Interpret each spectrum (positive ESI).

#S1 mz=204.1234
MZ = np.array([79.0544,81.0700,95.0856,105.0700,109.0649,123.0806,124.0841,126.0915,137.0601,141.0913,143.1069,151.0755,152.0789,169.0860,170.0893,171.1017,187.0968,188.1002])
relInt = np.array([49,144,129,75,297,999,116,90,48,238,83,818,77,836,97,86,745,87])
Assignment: Ion formula C9H18NO4+; adduct and structure open. RT = 136 s.
Peak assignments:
m/z 79.0544 C6H7+
m/z 81.0700 C6H9+
m/z 95.0856 C7H11+
m/z 105.0700 C8H9+ (CH9NO4 lost)
m/z 109.0649 C7H9O+ (C2H9NO3 lost)
m/z 123.0806 C8H11O+ (CH7NO3 lost)
m/z 137.0601 C8H9O2+ (CH9NO2 lost)
m/z 141.0913 C8H13O2+ (CH5NO2 lost)
m/z 143.1069 C8H15O2+ (CH3NO2 lost)
m/z 151.0755 C9H11O2+ (2 H2O + NH3 lost)
m/z 169.0860 C9H13O3+ (H2O + NH3 lost)
m/z 187.0968 C9H15O4+ (NH3 lost)

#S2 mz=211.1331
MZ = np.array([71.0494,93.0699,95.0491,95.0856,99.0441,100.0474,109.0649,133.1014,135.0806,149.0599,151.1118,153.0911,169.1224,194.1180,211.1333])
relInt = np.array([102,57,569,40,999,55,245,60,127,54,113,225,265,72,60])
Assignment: Ion formula C12H19O3+; adduct and structure open. RT = 138 s.
Peak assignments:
m/z 71.0494 C4H7O+
m/z 93.0699 C7H9+
m/z 95.0491 C6H7O+
m/z 95.0856 C7H11+
m/z 99.0441 C5H7O2+
m/z 109.0649 C7H9O+
m/z 133.1014 C10H13+ (C2H6O3 lost)
m/z 135.0806 C9H11O+ (C3H8O2 lost)
m/z 149.0599 C9H9O2+ (C3H10O lost)
m/z 151.1118 C10H15O+ (C2H4O2 lost)
m/z 153.0911 C9H13O2+ (C3H6O lost)
m/z 169.1224 C10H17O2+ (C2H2O lost)
m/z 211.1333 C12H19O3+ precursor

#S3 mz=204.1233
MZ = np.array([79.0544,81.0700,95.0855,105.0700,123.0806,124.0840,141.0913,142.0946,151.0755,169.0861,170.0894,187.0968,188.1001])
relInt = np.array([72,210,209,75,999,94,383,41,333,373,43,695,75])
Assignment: Ion formula C9H18NO4+; adduct and structure open. RT = 147 s.
Peak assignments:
m/z 79.0544 C6H7+
m/z 81.0700 C6H9+
m/z 95.0855 C7H11+
m/z 105.0700 C8H9+ (CH9NO4 lost)
m/z 123.0806 C8H11O+ (CH7NO3 lost)
m/z 141.0913 C8H13O2+ (CH5NO2 lost)
m/z 151.0755 C9H11O2+ (2 H2O + NH3 lost)
m/z 169.0861 C9H13O3+ (H2O + NH3 lost)
m/z 187.0968 C9H15O4+ (NH3 lost)

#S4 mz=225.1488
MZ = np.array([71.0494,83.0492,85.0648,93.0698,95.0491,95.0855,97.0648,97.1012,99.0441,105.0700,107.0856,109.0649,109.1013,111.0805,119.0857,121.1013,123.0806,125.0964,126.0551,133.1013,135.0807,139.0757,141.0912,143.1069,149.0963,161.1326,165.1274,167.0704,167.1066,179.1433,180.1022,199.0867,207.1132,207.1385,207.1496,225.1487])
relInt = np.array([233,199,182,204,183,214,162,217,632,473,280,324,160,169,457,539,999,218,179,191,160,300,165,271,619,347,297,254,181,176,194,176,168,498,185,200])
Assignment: Ion formula C13H21O3+; adduct and structure open. RT = 149 s.
Peak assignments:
m/z 71.0494 C4H7O+
m/z 83.0492 C5H7O+
m/z 85.0648 C5H9O+
m/z 93.0698 C7H9+
m/z 95.0491 C6H7O+
m/z 95.0855 C7H11+
m/z 97.0648 C6H9O+
m/z 97.1012 C7H13+
m/z 99.0441 C5H7O2+
m/z 105.0700 C8H9+
m/z 107.0856 C8H11+
m/z 109.0649 C7H9O+
m/z 109.1013 C8H13+
m/z 111.0805 C7H11O+
m/z 119.0857 C9H11+
m/z 121.1013 C9H13+
m/z 123.0806 C8H11O+
m/z 125.0964 C8H13O+
m/z 133.1013 C10H13+ (C3H8O3 lost)
m/z 135.0807 C9H11O+ (C4H10O2 lost)
m/z 139.0757 C8H11O2+ (C5H10O lost)
m/z 141.0912 C8H13O2+ (C5H8O lost)
m/z 143.1069 C8H15O2+ (C5H6O lost)
m/z 149.0963 C10H13O+ (C3H8O2 lost)
m/z 161.1326 C12H17+ (CH2O2 + H2O lost)
m/z 165.1274 C11H17O+ (C2H4O2 lost)
m/z 167.0704 C9H11O3+ (C4H10 lost)
m/z 167.1066 C10H15O2+ (C3H6O lost)
m/z 179.1433 C12H19O+ (CH2O2 lost)
m/z 207.1385 C13H19O2+ (H2O lost)
m/z 225.1487 C13H21O3+ precursor

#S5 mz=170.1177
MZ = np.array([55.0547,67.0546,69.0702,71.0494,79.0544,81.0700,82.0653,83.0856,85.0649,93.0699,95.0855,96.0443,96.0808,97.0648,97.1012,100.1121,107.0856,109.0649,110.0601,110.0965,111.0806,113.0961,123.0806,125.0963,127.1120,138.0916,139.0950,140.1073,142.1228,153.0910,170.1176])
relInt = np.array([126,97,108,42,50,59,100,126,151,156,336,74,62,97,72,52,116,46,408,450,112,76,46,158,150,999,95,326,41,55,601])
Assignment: Ion formula C9H16NO2+; adduct and structure open. RT = 151 s.
Peak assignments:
m/z 55.0547 C4H7+
m/z 67.0546 C5H7+
m/z 69.0702 C5H9+
m/z 71.0494 C4H7O+ (C5H9NO lost)
m/z 79.0544 C6H7+ (C3H9NO2 lost)
m/z 81.0700 C6H9+ (C3H7NO2 lost)
m/z 82.0653 C5H8N+ (C4H8O2 lost)
m/z 83.0856 C6H11+ (C3H5NO2 lost)
m/z 85.0649 C5H9O+ (C4H7NO lost)
m/z 93.0699 C7H9+ (C2H7NO2 lost)
m/z 95.0855 C7H11+ (C2H5NO2 lost)
m/z 96.0443 C5H6NO+ (C4H10O lost)
m/z 96.0808 C6H10N+ (C3H6O2 lost)
m/z 97.0648 C6H9O+ (C3H7NO lost)
m/z 97.1012 C7H13+ (C2H3NO2 lost)
m/z 100.1121 C6H14N+ (C3H2O2 lost)
m/z 107.0856 C8H11+ (CH5NO2 lost)
m/z 109.0649 C7H9O+ (C2H7NO lost)
m/z 110.0601 C6H8NO+ (C3H8O lost)
m/z 110.0965 C7H12N+ (C2H4O2 lost)
m/z 111.0806 C7H11O+ (C2H5NO lost)
m/z 113.0961 C7H13O+ (C2H3NO lost)
m/z 123.0806 C8H11O+ (CH5NO lost)
m/z 125.0963 C8H13O+ (CH3NO lost)
m/z 127.1120 C8H15O+ (HNCO lost)
m/z 138.0916 C8H12NO+ (CH4O lost)
m/z 140.1073 C8H14NO+ (CH2O lost)
m/z 142.1228 C8H16NO+ (CO lost)
m/z 153.0910 C9H13O2+ (NH3 lost)
m/z 170.1176 C9H16NO2+ precursor

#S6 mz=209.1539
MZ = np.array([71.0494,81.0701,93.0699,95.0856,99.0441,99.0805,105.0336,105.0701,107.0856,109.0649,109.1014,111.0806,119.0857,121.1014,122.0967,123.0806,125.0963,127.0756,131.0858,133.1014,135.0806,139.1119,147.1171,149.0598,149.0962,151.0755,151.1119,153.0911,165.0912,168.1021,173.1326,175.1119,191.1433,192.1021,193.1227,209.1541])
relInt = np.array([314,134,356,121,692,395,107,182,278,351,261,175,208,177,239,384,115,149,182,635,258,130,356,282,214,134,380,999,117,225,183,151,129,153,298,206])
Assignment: Ion formula C13H21O2+; adduct and structure open. RT = 152 s.
Peak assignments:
m/z 71.0494 C4H7O+
m/z 81.0701 C6H9+
m/z 93.0699 C7H9+
m/z 95.0856 C7H11+
m/z 99.0441 C5H7O2+
m/z 99.0805 C6H11O+
m/z 105.0336 C7H5O+
m/z 105.0701 C8H9+
m/z 107.0856 C8H11+
m/z 109.0649 C7H9O+
m/z 109.1014 C8H13+
m/z 111.0806 C7H11O+ (C6H10O lost)
m/z 119.0857 C9H11+ (C4H10O2 lost)
m/z 121.1014 C9H13+ (C4H8O2 lost)
m/z 123.0806 C8H11O+ (C5H10O lost)
m/z 125.0963 C8H13O+ (C5H8O lost)
m/z 127.0756 C7H11O2+ (C6H10 lost)
m/z 131.0858 C10H11+ (C3H10O2 lost)
m/z 133.1014 C10H13+ (C3H8O2 lost)
m/z 135.0806 C9H11O+ (C4H10O lost)
m/z 139.1119 C9H15O+ (C4H6O lost)
m/z 147.1171 C11H15+ (C2H6O2 lost)
m/z 149.0962 C10H13O+ (C3H8O lost)
m/z 151.0755 C9H11O2+ (C4H10 lost)
m/z 151.1119 C10H15O+ (C3H6O lost)
m/z 153.0911 C9H13O2+ (C4H8 lost)
m/z 165.0912 C10H13O2+ (C3H8 lost)
m/z 173.1326 C13H17+ (2 H2O lost)
m/z 175.1119 C12H15O+ (CH6O lost)
m/z 191.1433 C13H19O+ (H2O lost)
m/z 193.1227 C12H17O2+ (CH4 lost)
m/z 209.1541 C13H21O2+ precursor

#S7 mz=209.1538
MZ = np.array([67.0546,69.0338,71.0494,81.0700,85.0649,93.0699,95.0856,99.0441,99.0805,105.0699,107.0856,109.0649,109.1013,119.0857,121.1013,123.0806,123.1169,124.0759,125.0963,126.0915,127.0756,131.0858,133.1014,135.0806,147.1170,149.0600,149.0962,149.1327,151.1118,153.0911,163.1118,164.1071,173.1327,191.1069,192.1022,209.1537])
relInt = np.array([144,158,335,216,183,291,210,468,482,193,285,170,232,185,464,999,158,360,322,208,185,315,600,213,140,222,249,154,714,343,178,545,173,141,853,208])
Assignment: Ion formula C13H21O2+; adduct and structure open. May be an in-source fragment. RT = 162 s.
Peak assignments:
m/z 67.0546 C5H7+
m/z 69.0338 C4H5O+
m/z 71.0494 C4H7O+
m/z 81.0700 C6H9+
m/z 85.0649 C5H9O+
m/z 93.0699 C7H9+
m/z 95.0856 C7H11+
m/z 99.0441 C5H7O2+
m/z 99.0805 C6H11O+
m/z 105.0699 C8H9+
m/z 107.0856 C8H11+
m/z 109.0649 C7H9O+
m/z 109.1013 C8H13+
m/z 119.0857 C9H11+ (C4H10O2 lost)
m/z 121.1013 C9H13+ (C4H8O2 lost)
m/z 123.0806 C8H11O+ (C5H10O lost)
m/z 123.1169 C9H15+ (C4H6O2 lost)
m/z 125.0963 C8H13O+ (C5H8O lost)
m/z 127.0756 C7H11O2+ (C6H10 lost)
m/z 131.0858 C10H11+ (C3H10O2 lost)
m/z 133.1014 C10H13+ (C3H8O2 lost)
m/z 135.0806 C9H11O+ (C4H10O lost)
m/z 147.1170 C11H15+ (C2H6O2 lost)
m/z 149.0962 C10H13O+ (C3H8O lost)
m/z 149.1327 C11H17+ (C2H4O2 lost)
m/z 151.1118 C10H15O+ (C3H6O lost)
m/z 153.0911 C9H13O2+ (C4H8 lost)
m/z 163.1118 C11H15O+ (C2H6O lost)
m/z 173.1327 C13H17+ (2 H2O lost)
m/z 209.1537 C13H21O2+ precursor

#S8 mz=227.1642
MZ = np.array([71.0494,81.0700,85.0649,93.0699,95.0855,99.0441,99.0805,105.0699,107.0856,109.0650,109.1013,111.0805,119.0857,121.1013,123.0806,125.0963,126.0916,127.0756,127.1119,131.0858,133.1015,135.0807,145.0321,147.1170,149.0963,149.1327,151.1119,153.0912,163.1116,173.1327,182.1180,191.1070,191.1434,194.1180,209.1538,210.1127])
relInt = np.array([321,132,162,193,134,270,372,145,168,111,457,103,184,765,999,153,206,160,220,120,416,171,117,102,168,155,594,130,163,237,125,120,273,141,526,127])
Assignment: Ion C13H23O3+, likely [M+H]+ of C13H22O3; structure open. RT = 163 s.
Peak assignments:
m/z 71.0494 C4H7O+
m/z 81.0700 C6H9+
m/z 85.0649 C5H9O+
m/z 93.0699 C7H9+
m/z 95.0855 C7H11+
m/z 99.0441 C5H7O2+
m/z 99.0805 C6H11O+
m/z 105.0699 C8H9+
m/z 107.0856 C8H11+
m/z 109.0650 C7H9O+
m/z 109.1013 C8H13+
m/z 111.0805 C7H11O+
m/z 119.0857 C9H11+
m/z 121.1013 C9H13+
m/z 123.0806 C8H11O+
m/z 125.0963 C8H13O+
m/z 127.0756 C7H11O2+
m/z 127.1119 C8H15O+
m/z 131.0858 C10H11+ (C3H12O3 lost)
m/z 133.1015 C10H13+ (C3H10O3 lost)
m/z 147.1170 C11H15+ (C2H8O3 lost)
m/z 149.0963 C10H13O+ (C3H10O2 lost)
m/z 149.1327 C11H17+ (C2H6O3 lost)
m/z 151.1119 C10H15O+ (C3H8O2 lost)
m/z 153.0912 C9H13O2+ (C4H10O lost)
m/z 163.1116 C11H15O+ (C2H8O2 lost)
m/z 173.1327 C13H17+ (3 H2O lost)
m/z 191.1434 C13H19O+ (2 H2O lost)
m/z 209.1538 C13H21O2+ (H2O lost)

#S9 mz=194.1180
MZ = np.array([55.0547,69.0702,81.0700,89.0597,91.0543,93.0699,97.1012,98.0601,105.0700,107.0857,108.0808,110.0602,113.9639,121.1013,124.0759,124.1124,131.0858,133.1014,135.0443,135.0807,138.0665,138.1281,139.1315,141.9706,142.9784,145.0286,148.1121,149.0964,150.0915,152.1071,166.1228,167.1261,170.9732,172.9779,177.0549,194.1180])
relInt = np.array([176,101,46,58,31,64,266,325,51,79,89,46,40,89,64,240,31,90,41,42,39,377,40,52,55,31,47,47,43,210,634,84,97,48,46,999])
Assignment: Ion formula C11H16NO2+; adduct and structure open. RT = 165 s.
Peak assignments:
m/z 55.0547 C4H7+
m/z 69.0702 C5H9+
m/z 81.0700 C6H9+
m/z 91.0543 C7H7+
m/z 93.0699 C7H9+
m/z 97.1012 C7H13+ (C4H3NO2 lost)
m/z 98.0601 C5H8NO+ (C6H8O lost)
m/z 105.0700 C8H9+ (C3H7NO2 lost)
m/z 107.0857 C8H11+ (C3H5NO2 lost)
m/z 108.0808 C7H10N+ (C4H6O2 lost)
m/z 110.0602 C6H8NO+ (C5H8O lost)
m/z 121.1013 C9H13+ (C2H3NO2 lost)
m/z 124.0759 C7H10NO+ (C4H6O lost)
m/z 124.1124 C8H14N+ (C3H2O2 lost)
m/z 131.0858 C10H11+ (CH5NO2 lost)
m/z 133.1014 C10H13+ (CH3NO2 lost)
m/z 135.0443 C8H7O2+ (C3H9N lost)
m/z 135.0807 C9H11O+ (C2H5NO lost)
m/z 138.1281 C9H16N+ (C2O2 lost)
m/z 148.1121 C10H14N+ (CH2O2 lost)
m/z 149.0964 C10H13O+ (CH3NO lost)
m/z 150.0915 C9H12NO+ (C2H4O lost)
m/z 152.1071 C9H14NO+ (C2H2O lost)
m/z 166.1228 C10H16NO+ (CO lost)
m/z 194.1180 C11H16NO2+ precursor

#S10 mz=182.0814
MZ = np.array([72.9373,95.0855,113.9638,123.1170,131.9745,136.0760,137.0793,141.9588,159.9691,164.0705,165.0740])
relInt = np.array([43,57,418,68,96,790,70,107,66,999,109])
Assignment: Ion C9H12NO3+, likely [M+H]+ of C9H11NO3; structure open. RT = 173 s.
Peak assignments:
m/z 95.0855 C7H11+ (C2HNO3 lost)
m/z 136.0760 C8H10NO+ (CH2O2 lost)
m/z 164.0705 C9H10NO2+ (H2O lost)

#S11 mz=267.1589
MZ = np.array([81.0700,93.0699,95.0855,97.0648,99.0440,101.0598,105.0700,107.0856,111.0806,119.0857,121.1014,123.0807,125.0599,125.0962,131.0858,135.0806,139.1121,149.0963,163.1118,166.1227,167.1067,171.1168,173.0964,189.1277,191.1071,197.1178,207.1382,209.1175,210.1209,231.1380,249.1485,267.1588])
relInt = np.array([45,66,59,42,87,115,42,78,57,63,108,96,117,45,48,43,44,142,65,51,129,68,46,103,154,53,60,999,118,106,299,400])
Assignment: Ion formula C15H23O4+; adduct and structure open. RT = 180 s.
Peak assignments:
m/z 81.0700 C6H9+
m/z 93.0699 C7H9+
m/z 95.0855 C7H11+
m/z 97.0648 C6H9O+
m/z 99.0440 C5H7O2+
m/z 101.0598 C5H9O2+
m/z 105.0700 C8H9+
m/z 107.0856 C8H11+
m/z 111.0806 C7H11O+
m/z 119.0857 C9H11+
m/z 121.1014 C9H13+
m/z 123.0807 C8H11O+
m/z 125.0599 C7H9O2+
m/z 125.0962 C8H13O+
m/z 131.0858 C10H11+
m/z 135.0806 C9H11O+
m/z 139.1121 C9H15O+
m/z 149.0963 C10H13O+
m/z 163.1118 C11H15O+
m/z 167.1067 C10H15O2+
m/z 171.1168 C13H15+ (C2H8O4 lost)
m/z 173.0964 C12H13O+ (C3H10O3 lost)
m/z 189.1277 C13H17O+ (C2H6O3 lost)
m/z 191.1071 C12H15O2+ (C3H8O2 lost)
m/z 197.1178 C11H17O3+ (C4H6O lost)
m/z 207.1382 C13H19O2+ (C2H4O2 lost)
m/z 209.1175 C12H17O3+ (C3H6O lost)
m/z 231.1380 C15H19O2+ (2 H2O lost)
m/z 249.1485 C15H21O3+ (H2O lost)
m/z 267.1588 C15H23O4+ precursor

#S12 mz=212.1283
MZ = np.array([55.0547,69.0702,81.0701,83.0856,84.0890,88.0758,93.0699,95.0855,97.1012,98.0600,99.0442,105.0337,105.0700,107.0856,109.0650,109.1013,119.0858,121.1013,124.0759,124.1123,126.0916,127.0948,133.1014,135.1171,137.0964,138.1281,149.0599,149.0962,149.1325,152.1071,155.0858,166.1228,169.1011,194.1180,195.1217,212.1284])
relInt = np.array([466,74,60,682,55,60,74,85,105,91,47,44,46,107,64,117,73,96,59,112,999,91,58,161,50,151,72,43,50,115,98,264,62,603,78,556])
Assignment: Ion formula C11H18NO3+; adduct and structure open. RT = 180 s.
Peak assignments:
m/z 55.0547 C4H7+
m/z 69.0702 C5H9+
m/z 81.0701 C6H9+
m/z 83.0856 C6H11+
m/z 88.0758 C4H10NO+
m/z 93.0699 C7H9+
m/z 95.0855 C7H11+
m/z 97.1012 C7H13+
m/z 98.0600 C5H8NO+
m/z 99.0442 C5H7O2+
m/z 105.0337 C7H5O+
m/z 105.0700 C8H9+
m/z 107.0856 C8H11+
m/z 109.0650 C7H9O+
m/z 109.1013 C8H13+
m/z 119.0858 C9H11+ (C2H7NO3 lost)
m/z 121.1013 C9H13+ (C2H5NO3 lost)
m/z 124.0759 C7H10NO+ (C4H8O2 lost)
m/z 124.1123 C8H14N+ (C3H4O3 lost)
m/z 126.0916 C7H12NO+ (C4H6O2 lost)
m/z 133.1014 C10H13+ (CH5NO3 lost)
m/z 135.1171 C10H15+ (CH3NO3 lost)
m/z 137.0964 C9H13O+ (C2H5NO2 lost)
m/z 138.1281 C9H16N+ (C2H2O3 lost)
m/z 149.0599 C9H9O2+ (C2H9NO lost)
m/z 149.0962 C10H13O+ (CH5NO2 lost)
m/z 152.1071 C9H14NO+ (C2H4O2 lost)
m/z 166.1228 C10H16NO+ (CH2O2 lost)
m/z 194.1180 C11H16NO2+ (H2O lost)
m/z 212.1284 C11H18NO3+ precursor

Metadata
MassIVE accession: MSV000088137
